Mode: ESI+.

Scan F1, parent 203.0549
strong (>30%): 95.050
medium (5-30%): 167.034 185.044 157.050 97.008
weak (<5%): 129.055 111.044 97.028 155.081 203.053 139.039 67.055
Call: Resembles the [M+H-2H2O]+ spectrum of Quinic acid (O=C(O)C1(O)CC(O)C(O)C(O)C1, m/z 157.0495); the precursor differs by +CH2O2. 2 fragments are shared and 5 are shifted. That gives C8H11O6+. The link is tentative. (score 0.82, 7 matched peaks). Eluted at 0.6 min.
Peaks:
203.053 C8H11O6+ precursor
185.044 C8H9O5+ (H2O lost)
167.034 C8H7O4+ (2 H2O lost)
157.050 C7H9O4+ (CH2O2 lost)
139.039 C7H7O3+ (CH2O2 + H2O lost)
129.055 C6H9O3+ (C2H2O3 lost)
111.044 C6H7O2+ (C2H4O4 lost)
95.050 C6H7O+ (C2H4O5 lost)
67.055 C5H7+ (C3H4O6 lost)

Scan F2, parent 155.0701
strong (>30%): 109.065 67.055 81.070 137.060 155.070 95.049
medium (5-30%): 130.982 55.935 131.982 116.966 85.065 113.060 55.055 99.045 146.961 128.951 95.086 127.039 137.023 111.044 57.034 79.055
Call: Likely formula C8H10O3 ([M+H]+, ion C8H11O3+). Estimated probability 0.78. Eluted at 0.8 min.
Peaks:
155.070 C8H11O3+ precursor
137.060 C8H9O2+ (H2O lost)
127.039 C6H7O3+ (C2H4 lost)
113.060 C6H9O2+ (C2H2O lost)
111.044 C6H7O2+ (C2H4O lost)
109.065 C7H9O+ (CH2O2 lost)
99.045 C5H7O2+ (C3H4O lost)
95.049 C6H7O+ (C2H4O2 lost)
85.065 C5H9O+ (C3H2O2 lost)
81.070 C6H9+ (C2H2O3 lost)
79.055 C6H7+ (C2H4O3 lost)
67.055 C5H7+ (C3H4O3 lost)
57.034 C3H5O+ (C5H6O2 lost)
55.055 C4H7+ (C4H4O3 lost)

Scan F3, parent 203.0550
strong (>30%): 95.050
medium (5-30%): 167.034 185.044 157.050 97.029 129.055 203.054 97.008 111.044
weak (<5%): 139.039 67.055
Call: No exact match. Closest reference: Quinic acid, O=C(O)C1(O)CC(O)C(O)C(O)C1 ([M+H-2H2O]+ 157.0495), shifted by +46.0055 (+CH2O2). (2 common, 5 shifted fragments) That gives C8H11O6+. Treat the relationship as a lead only. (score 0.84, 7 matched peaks). Eluted at 0.5 min.
Peaks:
203.054 C8H11O6+ precursor
185.044 C8H9O5+ (H2O lost)
167.034 C8H7O4+ (2 H2O lost)
157.050 C7H9O4+ (CH2O2 lost)
139.039 C7H7O3+ (CH2O2 + H2O lost)
129.055 C6H9O3+ (C2H2O3 lost)
111.044 C6H7O2+ (C2H4O4 lost)
95.050 C6H7O+ (C2H4O5 lost)
67.055 C5H7+ (C3H4O6 lost)

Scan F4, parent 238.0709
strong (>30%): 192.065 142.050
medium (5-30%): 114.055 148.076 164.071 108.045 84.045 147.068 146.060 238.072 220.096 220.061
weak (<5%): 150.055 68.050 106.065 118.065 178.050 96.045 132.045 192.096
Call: The ion is C11H12NO5+. Estimated probability 1.00. Eluted at 0.7 min.
Structure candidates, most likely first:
O=C(CN1C(=O)CCC1C(=O)O)c1ccco1 as [M+H]+ 21%
2-[[2-(furan-2-yl)-2-oxoethyl]amino]pentanedioic acid, O=C(O)CCC(NCC(=O)c1ccco1)C(=O)O as [M+H-H2O]+ 11%
not listed 68%
Peaks:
238.072 C11H12NO5+ precursor
220.061 C11H10NO4+ (H2O lost)
192.065 C10H10NO3+ (CH2O2 lost)
164.071 C9H10NO2+ (C2H2O3 lost)
150.055 C8H8NO2+ (C3H4O3 lost)
148.076 C9H10NO+ (C2H2O4 lost)
146.060 C9H8NO+ (C2H4O4 lost)
142.050 C6H8NO3+ (C5H4O2 lost)
114.055 C5H8NO2+ (C6H4O3 lost)
108.045 C6H6NO+ (C5H6O4 lost)
84.045 C4H6NO+ (C7H6O4 lost)

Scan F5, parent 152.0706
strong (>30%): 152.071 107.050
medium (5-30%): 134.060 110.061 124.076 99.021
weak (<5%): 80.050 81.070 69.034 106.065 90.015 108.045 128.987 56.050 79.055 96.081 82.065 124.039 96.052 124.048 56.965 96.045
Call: The ion is C8H10NO2+. Possibly formed in the source. Estimated probability 1.00. Eluted at 0.5 min.
Peaks:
152.071 C8H10NO2+ precursor
134.060 C8H8NO+ (H2O lost)
124.076 C7H10NO+ (CO lost)
124.039 C6H6NO2+ (C2H4 lost)
110.061 C6H8NO+ (C2H2O lost)
108.045 C6H6NO+ (C2H4O lost)
107.050 C7H7O+ (CH3NO lost)
106.065 C7H8N+ (CH2O2 lost)
96.081 C6H10N+ (C2O2 lost)
82.065 C5H8N+ (C3H2O2 lost)
81.070 C6H9+ (C2HNO2 lost)
80.050 C5H6N+ (C3H4O2 lost)
79.055 C6H7+ (C2H3NO2 lost)
69.034 C4H5O+ (C4H5NO lost)
56.050 C3H6N+ (C5H4O2 lost)

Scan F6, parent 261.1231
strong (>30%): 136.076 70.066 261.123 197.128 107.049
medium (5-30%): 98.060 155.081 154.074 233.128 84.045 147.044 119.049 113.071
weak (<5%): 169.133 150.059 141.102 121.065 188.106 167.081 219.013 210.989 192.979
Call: Level 2: cyclo(tyrosyl-prolyl) | C14H16N2O3 | [M+H]+ | O=C1C(Cc2ccc(O)cc2)N=C(O)C2CCCN12. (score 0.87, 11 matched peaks). Eluted at 0.8 min.
Peaks:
261.123 C14H17N2O3+ precursor
155.081 C7H11N2O2+ (C7H6O lost)
147.044 C9H7O2+ (C5H10N2O lost)
136.076 C8H10NO+ tyrosine immonium
119.049 C8H7O+ (C6H10N2O2 lost)
113.071 C5H9N2O+ (C9H8O2 lost)
107.049 C7H7O+ hydroxybenzyl
98.060 C5H8NO+ (C9H9NO2 lost)
70.066 C4H8N+ pyrrolinium (proline/pyrrolidine immonium)

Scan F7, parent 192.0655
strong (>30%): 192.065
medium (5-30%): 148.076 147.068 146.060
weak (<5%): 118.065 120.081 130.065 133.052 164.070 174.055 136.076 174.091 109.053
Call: The ion is C10H10NO3+. Estimated probability 1.00. Eluted at 0.7 min.
Peaks:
192.065 C10H10NO3+ precursor
174.055 C10H8NO2+ (H2O lost)
164.070 C9H10NO2+ (CO lost)
148.076 C9H10NO+ (CO2 lost)
147.068 C9H9NO+•
146.060 C9H8NO+ (CH2O2 lost)
130.065 C9H8N+ (CH2O3 lost)
120.081 C8H10N+ (C2O3 lost)
118.065 C8H8N+ (C2H2O3 lost)

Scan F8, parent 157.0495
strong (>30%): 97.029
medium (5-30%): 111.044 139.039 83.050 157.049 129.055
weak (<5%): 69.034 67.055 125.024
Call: The ion is C7H9O4+. Estimated probability 1.00. Eluted at 0.5 min.
Peaks:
157.049 C7H9O4+ precursor
139.039 C7H7O3+ (H2O lost)
129.055 C6H9O3+ (CO lost)
111.044 C6H7O2+ (CH2O2 lost)
97.029 C5H5O2+ (C2H4O2 lost)
83.050 C5H7O+ (C2H2O3 lost)
69.034 C4H5O+ (C3H4O3 lost)
67.055 C5H7+ (C2H2O4 lost)

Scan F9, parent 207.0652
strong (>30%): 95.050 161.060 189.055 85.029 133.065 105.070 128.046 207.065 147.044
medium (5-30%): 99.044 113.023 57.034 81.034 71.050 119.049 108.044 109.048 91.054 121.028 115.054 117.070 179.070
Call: The ion is C11H11O4+. Estimated probability 1.00. Eluted at 0.6 min.
Peaks:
207.065 C11H11O4+ precursor
189.055 C11H9O3+ (H2O lost)
179.070 C10H11O3+ (CO lost)
161.060 C10H9O2+ (CH2O2 lost)
147.044 C9H7O2+ (C2H4O2 lost)
133.065 C9H9O+ (C2H2O3 lost)
121.028 C7H5O2+ (C4H6O2 lost)
119.049 C8H7O+ (C3H4O3 lost)
117.070 C9H9+ (C2H2O4 lost)
115.054 C9H7+ (C2H4O4 lost)
113.023 C5H5O3+ (C6H6O lost)
105.070 C8H9+ (C3H2O4 lost)
99.044 C5H7O2+ (C6H4O2 lost)
95.050 C6H7O+ (C5H4O3 lost)
91.054 C7H7+ (C4H4O4 lost)
85.029 C4H5O2+ (C7H6O2 lost)
81.034 C5H5O+ (C6H6O3 lost)
71.050 C4H7O+ (C7H4O3 lost)
57.034 C3H5O+ (C8H6O3 lost)

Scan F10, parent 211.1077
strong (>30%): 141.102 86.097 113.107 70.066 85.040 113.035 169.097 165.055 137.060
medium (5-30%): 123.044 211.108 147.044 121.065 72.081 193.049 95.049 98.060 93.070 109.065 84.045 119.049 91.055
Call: The ion is C10H15N2O3+. Estimated probability 0.99. Eluted at 0.6 min.
Peaks:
211.108 C10H15N2O3+ precursor
169.097 C8H13N2O2+ (C2H2O lost)
165.055 C9H9O3+ (CH6N2 lost)
147.044 C9H7O2+ (CH8N2O lost)
141.102 C7H13N2O+ (C3H2O2 lost)
137.060 C8H9O2+ (C2H6N2O lost)
123.044 C7H7O2+ (C3H8N2O lost)
121.065 C8H9O+ (C2H6N2O2 lost)
119.049 C8H7O+ (C2H8N2O2 lost)
113.107 C6H13N2+ (C4H2O3 lost)
113.035 C4H5N2O2+ (C6H10O lost)
109.065 C7H9O+ (C3H6N2O2 lost)
98.060 C5H8NO+ (C5H7NO2 lost)
95.049 C6H7O+ (C4H8N2O2 lost)
93.070 C7H9+ (C3H6N2O3 lost)
91.055 C7H7+ (C3H8N2O3 lost)
86.097 C5H12N+ (C5H3NO3 lost)
85.040 C3H5N2O+ (C7H10O2 lost)
84.045 C4H6NO+ (C6H9NO2 lost)
72.081 C4H10N+ (C6H5NO3 lost)
70.066 C4H8N+ (C6H7NO3 lost)

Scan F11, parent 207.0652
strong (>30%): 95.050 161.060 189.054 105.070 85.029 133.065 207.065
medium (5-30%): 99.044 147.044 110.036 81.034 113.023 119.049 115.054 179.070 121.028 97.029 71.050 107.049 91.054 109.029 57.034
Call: The ion is C11H11O4+. Estimated probability 1.00. Eluted at 0.6 min.
Peaks:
207.065 C11H11O4+ precursor
189.054 C11H9O3+ (H2O lost)
179.070 C10H11O3+ (CO lost)
161.060 C10H9O2+ (CH2O2 lost)
147.044 C9H7O2+ (C2H4O2 lost)
133.065 C9H9O+ (C2H2O3 lost)
121.028 C7H5O2+ (C4H6O2 lost)
119.049 C8H7O+ (C3H4O3 lost)
115.054 C9H7+ (C2H4O4 lost)
113.023 C5H5O3+ (C6H6O lost)
110.036 C6H6O2+•
109.029 C6H5O2+ (C5H6O2 lost)
107.049 C7H7O+ (C4H4O3 lost)
105.070 C8H9+ (C3H2O4 lost)
99.044 C5H7O2+ (C6H4O2 lost)
97.029 C5H5O2+ (C6H6O2 lost)
95.050 C6H7O+ (C5H4O3 lost)
91.054 C7H7+ (C4H4O4 lost)
85.029 C4H5O2+ (C7H6O2 lost)
81.034 C5H5O+ (C6H6O3 lost)
71.050 C4H7O+ (C7H4O3 lost)
57.034 C3H5O+ (C8H6O3 lost)

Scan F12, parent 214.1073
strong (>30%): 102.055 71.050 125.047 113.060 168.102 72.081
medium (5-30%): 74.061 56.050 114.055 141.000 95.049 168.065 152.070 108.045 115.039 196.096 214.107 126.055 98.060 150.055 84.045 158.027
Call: [M+H]+ of C10H15NO4. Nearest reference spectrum 3-oxo-C6-homoserine lactone, CCCC(=O)CC(=O)NC1CCOC1=O; the fit is partial, so an isomer is as likely. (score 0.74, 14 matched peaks). Eluted at 0.7 min.
Peaks:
214.107 C10H16NO4+ precursor
168.102 C9H14NO2+ (CH2O2 lost)
126.055 C6H8NO2+ (C4H8O2 lost)
113.060 C6H9O2+ (C4H7NO2 lost)
102.055 C4H8NO2+ (C6H8O2 lost)
98.060 C5H8NO+ (C5H8O3 lost)
95.049 C6H7O+ (C4H9NO3 lost)
84.045 C4H6NO+ (C6H10O3 lost)
74.061 C3H8NO+ (C7H8O3 lost)
72.081 C4H10N+ (C6H6O4 lost)
71.050 C4H7O+ (C6H9NO3 lost)
56.050 C3H6N+ (C7H10O4 lost)

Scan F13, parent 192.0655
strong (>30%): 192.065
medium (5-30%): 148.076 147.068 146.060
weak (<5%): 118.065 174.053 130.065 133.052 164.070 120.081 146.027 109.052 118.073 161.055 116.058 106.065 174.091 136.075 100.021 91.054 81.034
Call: Likely formula C10H9NO3 ([M+H]+, ion C10H10NO3+). Estimated probability 0.96. Eluted at 0.6 min.
Peaks:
192.065 C10H10NO3+ precursor
164.070 C9H10NO2+ (CO lost)
148.076 C9H10NO+ (CO2 lost)
147.068 C9H9NO+•
146.060 C9H8NO+ (CH2O2 lost)
133.052 C8H7NO+•
130.065 C9H8N+ (CH2O3 lost)
120.081 C8H10N+ (C2O3 lost)
118.065 C8H8N+ (C2H2O3 lost)

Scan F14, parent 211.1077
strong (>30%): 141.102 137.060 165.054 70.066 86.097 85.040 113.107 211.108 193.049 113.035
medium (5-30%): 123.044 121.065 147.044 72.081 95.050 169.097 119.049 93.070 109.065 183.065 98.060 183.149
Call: The ion is C10H15N2O3+. Class: Carboxylic acids and derivatives. Estimated probability 0.98. Eluted at 0.6 min.
Peaks:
211.108 C10H15N2O3+ precursor
169.097 C8H13N2O2+ (C2H2O lost)
165.054 C9H9O3+ (CH6N2 lost)
147.044 C9H7O2+ (CH8N2O lost)
141.102 C7H13N2O+ (C3H2O2 lost)
137.060 C8H9O2+ (C2H6N2O lost)
123.044 C7H7O2+ (C3H8N2O lost)
121.065 C8H9O+ (C2H6N2O2 lost)
119.049 C8H7O+ (C2H8N2O2 lost)
113.107 C6H13N2+ (C4H2O3 lost)
113.035 C4H5N2O2+ (C6H10O lost)
109.065 C7H9O+ (C3H6N2O2 lost)
98.060 C5H8NO+ (C5H7NO2 lost)
95.050 C6H7O+ (C4H8N2O2 lost)
93.070 C7H9+ (C3H6N2O3 lost)
86.097 C5H12N+ (C5H3NO3 lost)
85.040 C3H5N2O+ (C7H10O2 lost)
72.081 C4H10N+ (C6H5NO3 lost)
70.066 C4H8N+ (C6H7NO3 lost)

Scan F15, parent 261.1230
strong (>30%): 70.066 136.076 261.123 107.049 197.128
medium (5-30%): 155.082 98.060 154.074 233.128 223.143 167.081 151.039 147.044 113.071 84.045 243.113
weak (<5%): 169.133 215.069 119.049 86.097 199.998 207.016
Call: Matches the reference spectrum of cyclo(tyrosyl-prolyl). Formula C14H16N2O3, ion [M+H]+, structure O=C1C(Cc2ccc(O)cc2)N=C(O)C2CCCN12. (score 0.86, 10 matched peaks). Eluted at 0.6 min.
Peaks:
261.123 C14H17N2O3+ precursor
233.128 C13H17N2O2+ (CO lost)
155.082 C7H11N2O2+ (C7H6O lost)
154.074 C7H10N2O2+•
147.044 C9H7O2+ (C5H10N2O lost)
136.076 C8H10NO+ tyrosine immonium
119.049 C8H7O+ (C6H10N2O2 lost)
113.071 C5H9N2O+ (C9H8O2 lost)
107.049 C7H7O+ hydroxybenzyl
98.060 C5H8NO+ (C9H9NO2 lost)
70.066 C4H8N+ pyrrolinium (proline/pyrrolidine immonium)

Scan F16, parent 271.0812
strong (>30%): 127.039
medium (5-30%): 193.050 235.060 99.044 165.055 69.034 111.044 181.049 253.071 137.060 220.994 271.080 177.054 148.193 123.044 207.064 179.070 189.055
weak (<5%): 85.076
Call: The ion is C12H15O7+. Estimated probability 0.98. Eluted at 0.5 min.
Peaks:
271.080 C12H15O7+ precursor
253.071 C12H13O6+ (H2O lost)
235.060 C12H11O5+ (2 H2O lost)
193.050 C10H9O4+ (C2H6O3 lost)
189.055 C11H9O3+ (CH6O4 lost)
179.070 C10H11O3+ (C2H4O4 lost)
165.055 C9H9O3+ (C3H6O4 lost)
137.060 C8H9O2+ (C4H6O5 lost)
127.039 C6H7O3+ (C6H8O4 lost)
123.044 C7H7O2+ (C5H8O5 lost)
111.044 C6H7O2+ (C6H8O5 lost)
99.044 C5H7O2+ (C7H8O5 lost)
69.034 C4H5O+

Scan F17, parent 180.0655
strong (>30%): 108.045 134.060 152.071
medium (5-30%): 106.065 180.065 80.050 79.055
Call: The ion is C9H10NO3+. Estimated probability 1.00. Eluted at 0.7 min.
Structure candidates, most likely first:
2-[2-formyl-5-(hydroxymethyl)pyrrol-1-yl]propanoic acid, CC(C(=O)O)n1c(C=O)ccc1CO as [M+H-H2O]+ (in silico) 17%
CC1C(=O)OCc2ccc(C=O)n21 as [M+H]+ 4%
not listed 79%
Peaks:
180.065 C9H10NO3+ precursor
152.071 C8H10NO2+ (CO lost)
134.060 C8H8NO+ (CH2O2 lost)
108.045 C6H6NO+ (C3H4O2 lost)
106.065 C7H8N+ (C2H2O3 lost)
80.050 C5H6N+ (C4H4O3 lost)
79.055 C6H7+ (C3H3NO3 lost)

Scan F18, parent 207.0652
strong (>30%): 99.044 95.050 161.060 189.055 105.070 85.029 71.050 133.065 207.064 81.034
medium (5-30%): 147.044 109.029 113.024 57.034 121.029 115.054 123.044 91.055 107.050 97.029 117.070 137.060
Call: The ion is C11H11O4+. Estimated probability 1.00. Eluted at 0.7 min.
Peaks:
207.064 C11H11O4+ precursor
189.055 C11H9O3+ (H2O lost)
161.060 C10H9O2+ (CH2O2 lost)
147.044 C9H7O2+ (C2H4O2 lost)
137.060 C8H9O2+ (C3H2O2 lost)
133.065 C9H9O+ (C2H2O3 lost)
123.044 C7H7O2+ (C4H4O2 lost)
121.029 C7H5O2+ (C4H6O2 lost)
117.070 C9H9+ (C2H2O4 lost)
115.054 C9H7+ (C2H4O4 lost)
113.024 C5H5O3+ (C6H6O lost)
109.029 C6H5O2+ (C5H6O2 lost)
107.050 C7H7O+ (C4H4O3 lost)
105.070 C8H9+ (C3H2O4 lost)
99.044 C5H7O2+ (C6H4O2 lost)
97.029 C5H5O2+ (C6H6O2 lost)
95.050 C6H7O+ (C5H4O3 lost)
91.055 C7H7+ (C4H4O4 lost)
85.029 C4H5O2+ (C7H6O2 lost)
81.034 C5H5O+ (C6H6O3 lost)
71.050 C4H7O+ (C7H4O3 lost)
57.034 C3H5O+ (C8H6O3 lost)

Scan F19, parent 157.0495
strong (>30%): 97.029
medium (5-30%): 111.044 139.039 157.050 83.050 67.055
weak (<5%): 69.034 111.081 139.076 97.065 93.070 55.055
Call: Likely formula C7H8O4 ([M+H]+, ion C7H9O4+). Estimated probability 0.85. Eluted at 0.6 min.
Peaks:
157.050 C7H9O4+ precursor
139.039 C7H7O3+ (H2O lost)
111.044 C6H7O2+ (CH2O2 lost)
97.029 C5H5O2+ (C2H4O2 lost)
83.050 C5H7O+ (C2H2O3 lost)
69.034 C4H5O+ (C3H4O3 lost)
67.055 C5H7+ (C2H2O4 lost)

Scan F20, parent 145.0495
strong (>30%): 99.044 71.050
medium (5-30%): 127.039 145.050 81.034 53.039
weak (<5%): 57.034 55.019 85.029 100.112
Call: The ion is C6H9O4+. Possibly formed in the source. Estimated probability 1.00. Eluted at 0.8 min.
Peaks:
145.050 C6H9O4+ precursor
127.039 C6H7O3+ (H2O lost)
99.044 C5H7O2+ (CH2O2 lost)
81.034 C5H5O+ (CH2O2 + H2O lost)
71.050 C4H7O+ (C2H2O3 lost)
57.034 C3H5O+ (C3H4O3 lost)
55.019 C3H3O+ (C3H6O3 lost)
53.039 C4H5+ (C2H4O4 lost)

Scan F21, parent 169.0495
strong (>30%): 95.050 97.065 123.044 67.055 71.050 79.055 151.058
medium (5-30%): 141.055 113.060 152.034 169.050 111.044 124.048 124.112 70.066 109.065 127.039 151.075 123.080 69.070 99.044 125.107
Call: Likely formula C8H8O4 ([M+H]+, ion C8H9O4+). Estimated probability 0.77. Eluted at 0.7 min.
Structure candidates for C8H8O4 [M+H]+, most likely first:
Norcantharidin, O=C1OC(=O)C2C3CCC(O3)C12 18%
3,10-dioxatricyclo[5.2.1.01,5]decane-2,4-dione, O=C1OC(=O)C23CCC(CC12)O3 4%
not listed 78%
Peaks:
169.050 C8H9O4+ precursor
141.055 C7H9O3+ (CO lost)
127.039 C6H7O3+ (C2H2O lost)
123.044 C7H7O2+ (CH2O2 lost)
113.060 C6H9O2+ (C2O2 lost)
111.044 C6H7O2+ (C2H2O2 lost)
99.044 C5H7O2+ (C3H2O2 lost)
97.065 C6H9O+ (C2O3 lost)
95.050 C6H7O+ (C2H2O3 lost)
79.055 C6H7+ (C2H2O4 lost)
71.050 C4H7O+ (C4H2O3 lost)
69.070 C5H9+ (C3O4 lost)
67.055 C5H7+ (C3H2O4 lost)

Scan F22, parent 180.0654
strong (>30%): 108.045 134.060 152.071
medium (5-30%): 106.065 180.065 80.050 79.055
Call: The ion is C9H10NO3+. Estimated probability 1.00. Eluted at 0.8 min.
Peaks:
180.065 C9H10NO3+ precursor
152.071 C8H10NO2+ (CO lost)
134.060 C8H8NO+ (CH2O2 lost)
108.045 C6H6NO+ (C3H4O2 lost)
106.065 C7H8N+ (C2H2O3 lost)
80.050 C5H6N+ (C4H4O3 lost)
79.055 C6H7+ (C3H3NO3 lost)

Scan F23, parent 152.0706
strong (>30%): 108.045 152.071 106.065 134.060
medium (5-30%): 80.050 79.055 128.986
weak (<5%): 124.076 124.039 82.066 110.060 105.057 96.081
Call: The ion is C8H10NO2+. Possibly formed in the source. Estimated probability 1.00. Co-elutes with F17, which gives this ion as a fragment: possibly formed in the source. Eluted at 0.7 min.
Peaks:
152.071 C8H10NO2+ precursor
134.060 C8H8NO+ (H2O lost)
124.076 C7H10NO+ (CO lost)
108.045 C6H6NO+ (C2H4O lost)
106.065 C7H8N+ (CH2O2 lost)
80.050 C5H6N+ (C3H4O2 lost)
79.055 C6H7+ (C2H3NO2 lost)

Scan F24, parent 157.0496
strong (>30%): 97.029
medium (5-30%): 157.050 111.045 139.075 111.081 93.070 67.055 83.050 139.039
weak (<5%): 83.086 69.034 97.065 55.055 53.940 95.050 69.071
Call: Likely formula C7H8O4 ([M+H]+, ion C7H9O4+). Estimated probability 0.85. Eluted at 0.7 min.
Peaks:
157.050 C7H9O4+ precursor
139.039 C7H7O3+ (H2O lost)
111.045 C6H7O2+ (CH2O2 lost)
97.029 C5H5O2+ (C2H4O2 lost)
83.050 C5H7O+ (C2H2O3 lost)
69.034 C4H5O+ (C3H4O3 lost)
67.055 C5H7+ (C2H2O4 lost)

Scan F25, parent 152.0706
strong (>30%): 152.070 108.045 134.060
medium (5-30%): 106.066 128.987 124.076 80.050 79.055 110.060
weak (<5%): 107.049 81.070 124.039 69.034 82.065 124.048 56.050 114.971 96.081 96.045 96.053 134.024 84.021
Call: The ion is C8H10NO2+. Possibly formed in the source. Estimated probability 1.00. Eluted at 0.6 min.
Peaks:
152.070 C8H10NO2+ precursor
134.060 C8H8NO+ (H2O lost)
124.076 C7H10NO+ (CO lost)
124.039 C6H6NO2+ (C2H4 lost)
110.060 C6H8NO+ (C2H2O lost)
108.045 C6H6NO+ (C2H4O lost)
107.049 C7H7O+ (CH3NO lost)
106.066 C7H8N+ (CH2O2 lost)
96.081 C6H10N+ (C2O2 lost)
96.045 C5H6NO+ (C3H4O lost)
82.065 C5H8N+ (C3H2O2 lost)
81.070 C6H9+ (C2HNO2 lost)
80.050 C5H6N+ (C3H4O2 lost)
79.055 C6H7+ (C2H3NO2 lost)
69.034 C4H5O+ (C4H5NO lost)
56.050 C3H6N+ (C5H4O2 lost)

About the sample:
Listed for the study as a whole: Botrytis cinerea, Bacillus subtilis
Instrument: Q Exactive HF
Study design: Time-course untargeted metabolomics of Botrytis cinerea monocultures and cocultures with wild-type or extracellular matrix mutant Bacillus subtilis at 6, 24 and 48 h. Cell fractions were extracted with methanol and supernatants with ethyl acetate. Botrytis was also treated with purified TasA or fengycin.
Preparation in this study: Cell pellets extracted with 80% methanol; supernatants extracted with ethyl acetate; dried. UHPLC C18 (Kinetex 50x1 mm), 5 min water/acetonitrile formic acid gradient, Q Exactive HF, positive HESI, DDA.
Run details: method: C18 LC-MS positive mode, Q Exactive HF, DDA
Data set: Botrytis-Bacillus - Interaction
Repository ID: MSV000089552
